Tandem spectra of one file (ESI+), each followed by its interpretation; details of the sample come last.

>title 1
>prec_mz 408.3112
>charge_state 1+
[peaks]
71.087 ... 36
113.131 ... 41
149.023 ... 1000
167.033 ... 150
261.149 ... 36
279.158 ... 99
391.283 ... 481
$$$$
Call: Likely formula C24H38O4 ([M+NH4]+, ion C24H42NO4+). Eluted at 8.0 min.
Possible structures for C24H38O4 [M+NH4]+ (probability): Bis(2-ethylhexyl) terephthalate, CCCCC(CC)COC(=O)c1ccc(C(=O)OCC(CC)CCCC)cc1 43%; bis(2-ethylhexyl) benzene-1,3-dicarboxylate, CCCCC(CC)COC(=O)c1cccc(C(=O)OCC(CC)CCCC)c1 5%; none of these 52%
Peak assignments: 149.023 C8H5O3+; 167.033 C8H7O4+; 279.158 C16H23O4+; 391.283 C24H39O4+ (NH3 lost)

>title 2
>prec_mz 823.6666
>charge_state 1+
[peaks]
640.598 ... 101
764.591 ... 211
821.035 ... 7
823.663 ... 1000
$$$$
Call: Likely formula C46H93N2O6P ([M+Na]+, ion C46H93N2NaO6P+). Eluted at 8.0 min.
Peak assignments: 764.591 C43H84NNaO6P+ (C3H9N lost); 823.663 C46H93N2NaO6P+ (precursor)

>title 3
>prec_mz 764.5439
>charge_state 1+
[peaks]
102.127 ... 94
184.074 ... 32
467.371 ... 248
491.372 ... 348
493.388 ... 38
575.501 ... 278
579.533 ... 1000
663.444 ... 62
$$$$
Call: Fragments are those of a phosphatidylserine. Mass fits PS 34:0, C40H78NO10P, as [M+H]+. Only the total of carbons and double bonds is known. Eluted at 8.2 min.
Peak assignments: 102.127 C6H16N+; 467.371 C28H51O5+; 575.501 C37H67O4+; 579.533 C37H71O4+

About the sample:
Species: Mus musculus
Time: 16 weeks of age
Strain: C57BL/6
Material: plasma
Treatment: high-fat diet plus streptozotocin
Project: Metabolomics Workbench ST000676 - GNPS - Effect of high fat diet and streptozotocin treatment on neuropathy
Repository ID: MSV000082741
